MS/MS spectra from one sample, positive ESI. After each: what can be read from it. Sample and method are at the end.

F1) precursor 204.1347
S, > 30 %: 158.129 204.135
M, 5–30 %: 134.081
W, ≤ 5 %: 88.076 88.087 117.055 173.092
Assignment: C8H18N3O3+; most likely C8H17N3O3 as [M+H]+. No structure assigned. tR 0.6 min.
Assigned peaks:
- 88.076 C4H10NO+
- 88.087 C3H10N3+
- 117.055 C5H9O3+ (C3H9N3 lost)
- 134.081 C5H12NO3+ (C3H6N2 lost)
- 158.129 C7H16N3O+ (CH2O2 lost)
- 173.092 C7H13N2O3+ (CH5N lost)
- 204.135 C8H18N3O3+ precursor
Chance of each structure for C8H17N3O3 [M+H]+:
- CN=C(NC)NCCCC(O)C(=O)O (in silico): 22%
- none of these: 78%

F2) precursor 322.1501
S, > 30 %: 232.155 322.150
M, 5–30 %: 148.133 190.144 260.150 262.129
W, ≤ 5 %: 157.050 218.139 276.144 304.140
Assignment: Ion formula probably C13H24NO8+. tR 0.6 min.
Assigned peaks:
- 148.133 C7H18NO2+
- 157.050 C7H9O4+
- 190.144 C9H20NO3+
- 218.139 C10H20NO4+
- 232.155 C11H22NO4+ (C2H2O4 lost)
- 260.150 C12H22NO5+ (CH2O3 lost)
- 262.129 C11H20NO6+ (C2H4O2 lost)
- 276.144 C12H22NO6+ (CH2O2 lost)
- 304.140 C13H22NO7+ (H2O lost)
- 322.150 C13H24NO8+ precursor
Chance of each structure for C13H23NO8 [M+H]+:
- CN(C)CCCOCCOC(=O)CC(O)(CC(=O)O)C(=O)O (in silico): 14%
- none of these: 86%

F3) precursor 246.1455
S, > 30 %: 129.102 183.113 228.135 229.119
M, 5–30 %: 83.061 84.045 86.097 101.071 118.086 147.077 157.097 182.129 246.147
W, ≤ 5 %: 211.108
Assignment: C10H20N3O4+; most likely C10H19N3O4 as [M+H]+. No structure assigned. Class: Carboxylic acids and derivatives. tR 0.6 min.
Assigned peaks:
- 83.061 C4H7N2+
- 84.045 C4H6NO+
- 86.097 C5H12N+
- 101.071 C4H9N2O+
- 118.086 C5H12NO2+
- 129.102 C6H13N2O+
- 147.077 C5H11N2O3+ (C5H9NO lost)
- 157.097 C7H13N2O2+ (C3H7NO2 lost)
- 182.129 C9H16N3O+ (CH2O2 + H2O lost)
- 183.113 C9H15N2O2+ (CH5NO2 lost)
- 211.108 C10H15N2O3+ (H2O + NH3 lost)
- 228.135 C10H18N3O3+ (H2O lost)
- 229.119 C10H17N2O4+ (NH3 lost)
- 246.147 C10H20N3O4+ precursor

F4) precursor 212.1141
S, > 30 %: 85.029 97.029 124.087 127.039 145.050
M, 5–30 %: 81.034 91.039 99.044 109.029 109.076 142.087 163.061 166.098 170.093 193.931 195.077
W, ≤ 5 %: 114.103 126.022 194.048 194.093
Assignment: C7H18NO6+; most likely C7H14O6 as [M+NH4]+. No structure assigned. Class: Organooxygen compounds. tR 0.5 min.
Assigned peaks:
- 81.034 C5H5O+
- 85.029 C4H5O2+
- 91.039 C3H7O3+
- 97.029 C5H5O2+
- 99.044 C5H7O2+
- 109.029 C6H5O2+
- 127.039 C6H7O3+ (CH11NO3 lost)
- 145.050 C6H9O4+ (CH9NO2 lost)
- 163.061 C6H11O5+ (CH7NO lost)
Chance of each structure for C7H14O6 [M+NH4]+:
- Methyl beta-galactoside, COC1OC(CO)C(O)C(O)C1O: 49%
- 1-(5-hydroxy-4-methoxy-1,3-dioxan-2-yl)ethane-1,2-diol, COC1OC(C(O)CO)OCC1O: 11%
- none of these: 40%

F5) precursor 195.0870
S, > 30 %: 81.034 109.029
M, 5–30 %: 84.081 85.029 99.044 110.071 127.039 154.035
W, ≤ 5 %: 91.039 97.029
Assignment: C7H14O6, [M+H]+: Quebrachitol or an isomer (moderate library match). COC1C(O)C(O)C(O)C(O)C1O. Belongs to Organic oxygen compounds > Organooxygen compounds. tR 0.5 min.
Assigned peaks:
- 81.034 C5H5O+
- 85.029 C4H5O2+
- 109.029 C6H5O2+ (CH10O4 lost)
- 127.039 C6H7O3+ (CH8O3 lost)

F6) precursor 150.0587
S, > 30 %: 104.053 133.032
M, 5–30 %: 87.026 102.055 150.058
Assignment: C5H11NO2S, seen as [M+H]+; assigned to Methionine, CSCCC(N)C(=O)O. Class: Carboxylic acids and derivatives. tR 0.5 min.
Assigned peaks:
- 87.026 C4H7S+ (CH5NO2 lost)
- 102.055 C4H8NO2+ (CH4S lost)
- 104.053 C4H10NS+ (CH2O2 lost)
- 133.032 C5H9O2S+ (NH3 lost)
- 150.058 C5H12NO2S+ precursor
Chance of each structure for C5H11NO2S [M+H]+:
- Methionine, CSCCC(N)C(=O)O: 91%
- none of these: 9%

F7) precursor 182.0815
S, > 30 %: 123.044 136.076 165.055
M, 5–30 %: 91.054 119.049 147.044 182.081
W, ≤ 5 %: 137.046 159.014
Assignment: Putatively Tyrosine (C9H11NO3, [M+H]+): c1cc(O)ccc1CC(N)C(=O)O Stereochemistry is not determined. tR 0.5 min.
Assigned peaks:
- 91.054 C7H7+ (C2H5NO3 lost)
- 119.049 C8H7O+ (CH5NO2 lost)
- 123.044 C7H7O2+ (C2H5NO lost)
- 136.076 C8H10NO+ (CH2O2 lost)
- 147.044 C9H7O2+ (H2O + NH3 lost)
- 165.055 C9H9O3+ (NH3 lost)
- 182.081 C9H12NO3+ precursor

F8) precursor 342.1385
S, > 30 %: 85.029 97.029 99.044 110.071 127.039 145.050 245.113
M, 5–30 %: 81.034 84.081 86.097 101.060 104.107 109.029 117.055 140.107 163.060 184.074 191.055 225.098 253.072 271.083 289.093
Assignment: Composition C12H24NO10+; not identified further. tR 0.6 min.
Assigned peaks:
- 81.034 C5H5O+
- 85.029 C4H5O2+
- 97.029 C5H5O2+
- 99.044 C5H7O2+
- 101.060 C5H9O2+
- 109.029 C6H5O2+
- 117.055 C5H9O3+
- 127.039 C6H7O3+
- 145.050 C6H9O4+
- 163.060 C6H11O5+
- 184.074 C9H12O4+•
- 191.055 C7H11O6+
- 225.098 C8H17O7+
- 253.072 C12H13O6+ (H11NO4 lost)
- 271.083 C12H15O7+ (H9NO3 lost)
- 289.093 C12H17O8+ (2 H2O + NH3 lost)

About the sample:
Organism or sample type: Mus musculus
Instrument: Q Exactive
Material: feces
Project: IHCair BSH mouse fecal QE
Repository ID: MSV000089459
